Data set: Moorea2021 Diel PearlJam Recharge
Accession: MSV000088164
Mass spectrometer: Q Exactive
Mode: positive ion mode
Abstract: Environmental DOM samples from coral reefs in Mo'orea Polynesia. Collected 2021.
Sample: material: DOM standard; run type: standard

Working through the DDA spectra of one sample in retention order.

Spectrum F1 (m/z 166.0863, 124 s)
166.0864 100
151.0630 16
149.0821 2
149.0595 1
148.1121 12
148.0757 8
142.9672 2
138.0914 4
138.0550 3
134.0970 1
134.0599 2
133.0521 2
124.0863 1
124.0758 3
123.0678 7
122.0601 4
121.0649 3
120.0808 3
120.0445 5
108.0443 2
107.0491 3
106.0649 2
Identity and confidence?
Composition C9H12NO2+; not identified further.
Peak assignments: 106.0649: C7H8N+; 107.0491: C7H7O+; 108.0443: C6H6NO+; 120.0445: C7H6NO+; 120.0808: C8H10N+; 121.0649: C8H9O+; 122.0601: C7H8NO+; 123.0678: C7H9NO+•; 124.0758: C7H10NO+; 133.0521: C8H7NO+•; 134.0599: C8H8NO+; 138.0550: C7H8NO2+; 138.0914: C8H12NO+; 148.0757: C9H10NO+; 149.0595: C9H9O2+; 151.0630: C8H9NO2+•; 166.0864: precursor

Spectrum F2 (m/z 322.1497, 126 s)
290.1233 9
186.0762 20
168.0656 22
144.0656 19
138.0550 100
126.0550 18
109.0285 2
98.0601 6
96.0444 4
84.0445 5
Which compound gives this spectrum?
Likely formula C13H23NO8 ([M+H]+, ion C13H24NO8+). Likely class: Organooxygen compounds.
Candidates for C13H23NO8 [M+H]+, with the chance of each: 0.30 COC(=O)C(C)OC1C(O)C(CO)OC(OC)C1NC(C)=O; 0.03 CC(=O)NC1C(OCCCCC(=O)O)OC(CO)C(O)C1O; 0.67 not listed
Peak assignments: 84.0445: C4H6NO+; 96.0444: C5H6NO+; 98.0601: C5H8NO+; 126.0550: C6H8NO2+; 138.0550: C7H8NO2+; 144.0656: C6H10NO3+; 168.0656: C8H10NO3+; 186.0762: C8H12NO4+; 290.1233: C12H20NO7+

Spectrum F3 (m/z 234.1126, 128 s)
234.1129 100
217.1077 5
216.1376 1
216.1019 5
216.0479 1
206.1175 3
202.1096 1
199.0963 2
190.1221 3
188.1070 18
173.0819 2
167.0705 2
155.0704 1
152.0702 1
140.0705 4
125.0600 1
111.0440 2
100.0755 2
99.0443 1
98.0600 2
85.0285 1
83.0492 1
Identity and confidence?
Ion formula probably C13H16NO3+.
Peak assignments: 83.0492: C5H7O+; 85.0285: C4H5O2+; 98.0600: C5H8NO+; 99.0443: C5H7O2+; 100.0755: C5H10NO+; 111.0440: C6H7O2+; 125.0600: C7H9O2+; 140.0705: C7H10NO2+; 152.0702: C8H10NO2+; 155.0704: C8H11O3+; 167.0705: C9H11O3+; 188.1070: C12H14NO+; 190.1221: C12H16NO+; 206.1175: C12H16NO2+; 216.1019: C13H14NO2+; 234.1129: precursor

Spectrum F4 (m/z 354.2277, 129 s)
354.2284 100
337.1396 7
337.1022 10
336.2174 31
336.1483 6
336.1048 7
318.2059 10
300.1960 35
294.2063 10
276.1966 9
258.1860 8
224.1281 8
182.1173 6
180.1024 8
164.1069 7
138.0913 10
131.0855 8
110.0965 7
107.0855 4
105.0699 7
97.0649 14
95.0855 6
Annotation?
Composition C19H32NO5+; not identified further.
Peak assignments: 95.0855: C7H11+; 97.0649: C6H9O+; 105.0699: C8H9+; 107.0855: C8H11+; 110.0965: C7H12N+; 131.0855: C10H11+; 138.0913: C8H12NO+; 164.1069: C10H14NO+; 180.1024: C10H14NO2+; 182.1173: C10H16NO2+; 224.1281: C12H18NO3+; 258.1860: C17H24NO+; 276.1966: C17H26NO2+; 294.2063: C17H28NO3+; 300.1960: C19H26NO2+; 318.2059: C19H28NO3+; 336.2174: C19H30NO4+; 354.2284: precursor

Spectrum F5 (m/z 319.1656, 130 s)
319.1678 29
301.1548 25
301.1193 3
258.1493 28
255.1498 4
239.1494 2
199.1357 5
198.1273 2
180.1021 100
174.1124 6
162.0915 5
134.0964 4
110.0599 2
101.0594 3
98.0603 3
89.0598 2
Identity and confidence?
Likely formula C17H22N2O4 ([M+H]+, ion C17H23N2O4+). Likely class: Pyrroles.
Candidates for C17H22N2O4 [M+H]+, with the chance of each: 0.15 Cc1c(C(=O)O)[nH]c(C(C)(C)c2[nH]c(C(=O)O)c(C)c2C)c1C; 0.85 not listed
Peak assignments: 162.0915: C10H12NO+; 174.1124: C8H16NO3+; 180.1021: C10H14NO2+; 258.1493: C16H20NO2+; 301.1548: C17H21N2O3+; 319.1678: precursor

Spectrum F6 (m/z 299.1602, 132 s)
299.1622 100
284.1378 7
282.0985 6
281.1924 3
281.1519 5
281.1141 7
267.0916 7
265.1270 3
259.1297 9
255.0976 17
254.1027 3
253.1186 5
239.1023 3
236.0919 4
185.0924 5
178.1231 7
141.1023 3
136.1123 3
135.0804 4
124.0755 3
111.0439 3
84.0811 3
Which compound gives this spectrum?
Unknown.

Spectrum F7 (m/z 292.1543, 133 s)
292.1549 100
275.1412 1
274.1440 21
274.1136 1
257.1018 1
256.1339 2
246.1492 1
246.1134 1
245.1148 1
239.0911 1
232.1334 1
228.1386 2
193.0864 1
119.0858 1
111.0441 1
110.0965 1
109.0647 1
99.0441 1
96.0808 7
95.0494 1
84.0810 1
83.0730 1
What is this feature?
Likely formula C16H21NO4 ([M+H]+, ion C16H22NO4+).
Candidates for C16H21NO4 [M+H]+, with the chance of each: 0.18 O=C1CC2CC3C(=O)C4(O)N5CCCC13C4(C2)C(O)CC5; 0.12 O=C1C=C2C(O)(CCCN3CCC4=CCC(O)CC423)CO1; 0.70 not listed
Peak assignments: 84.0810: C5H10N+; 95.0494: C6H7O+; 96.0808: C6H10N+; 110.0965: C7H12N+; 111.0441: C6H7O2+; 119.0858: C9H11+; 228.1386: C15H18NO+; 232.1334: C14H18NO2+; 246.1492: C15H20NO2+; 256.1339: C16H18NO2+; 274.1440: C16H20NO3+; 292.1549: precursor

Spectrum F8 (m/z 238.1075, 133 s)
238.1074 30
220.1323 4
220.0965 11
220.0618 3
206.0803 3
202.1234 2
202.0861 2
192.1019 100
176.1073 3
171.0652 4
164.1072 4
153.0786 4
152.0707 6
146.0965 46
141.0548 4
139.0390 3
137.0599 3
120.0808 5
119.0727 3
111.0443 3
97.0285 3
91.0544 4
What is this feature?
Likely formula C12H15NO4 ([M+H]+, ion C12H16NO4+). Likely class: Carboxylic acids and derivatives.
Candidates for C12H15NO4 [M+H]+, with the chance of each: 0.30 1-carboxyethylphenylalanine, CC(NC(Cc1ccccc1)C(=O)O)C(=O)O; 0.70 not listed
Peak assignments: 91.0544: C7H7+; 120.0808: C8H10N+; 141.0548: C7H9O3+; 146.0965: C10H12N+; 152.0707: C8H10NO2+; 171.0652: C8H11O4+; 192.1019: C11H14NO2+; 220.0965: C12H14NO3+; 238.1074: precursor

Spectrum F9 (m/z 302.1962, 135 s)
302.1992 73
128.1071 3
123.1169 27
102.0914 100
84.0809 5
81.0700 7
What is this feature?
Not annotated.

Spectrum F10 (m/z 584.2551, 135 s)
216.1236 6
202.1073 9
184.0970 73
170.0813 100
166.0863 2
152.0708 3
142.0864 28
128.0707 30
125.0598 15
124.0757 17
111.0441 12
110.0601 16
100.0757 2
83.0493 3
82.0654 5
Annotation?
Composition C24H42NO15+; not identified further. Likely class: Organooxygen compounds.
Peak assignments: 82.0654: C5H8N+; 110.0601: C6H8NO+; 111.0441: C6H7O2+; 124.0757: C7H10NO+; 125.0598: C7H9O2+; 128.0707: C6H10NO2+; 142.0864: C7H12NO2+; 170.0813: C8H12NO3+; 184.0970: C9H14NO3+; 202.1073: C9H16NO4+; 216.1236: C10H18NO4+

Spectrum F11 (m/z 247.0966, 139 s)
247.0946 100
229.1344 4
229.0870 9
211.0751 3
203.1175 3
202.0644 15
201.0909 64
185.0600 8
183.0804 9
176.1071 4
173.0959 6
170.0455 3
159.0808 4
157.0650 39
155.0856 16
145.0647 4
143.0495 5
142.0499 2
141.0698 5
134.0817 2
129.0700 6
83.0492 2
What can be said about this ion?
Unassigned.

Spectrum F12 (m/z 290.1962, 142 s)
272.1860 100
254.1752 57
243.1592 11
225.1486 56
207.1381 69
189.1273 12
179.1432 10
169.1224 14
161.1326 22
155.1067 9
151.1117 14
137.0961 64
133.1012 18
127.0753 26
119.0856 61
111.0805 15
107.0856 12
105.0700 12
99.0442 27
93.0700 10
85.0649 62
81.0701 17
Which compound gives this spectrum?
Composition C14H28NO5+; not identified further.
Peak assignments: 81.0701: C6H9+; 85.0649: C5H9O+; 93.0700: C7H9+; 99.0442: C5H7O2+; 105.0700: C8H9+; 107.0856: C8H11+; 111.0805: C7H11O+; 119.0856: C9H11+; 127.0753: C7H11O2+; 133.1012: C10H13+; 137.0961: C9H13O+; 151.1117: C10H15O+; 155.1067: C9H15O2+; 161.1326: C12H17+; 169.1224: C10H17O2+; 179.1432: C12H19O+; 189.1273: C13H17O+; 207.1381: C13H19O2+; 225.1486: C13H21O3+; 243.1592: C13H23O4+; 254.1752: C14H24NO3+; 272.1860: C14H26NO4+
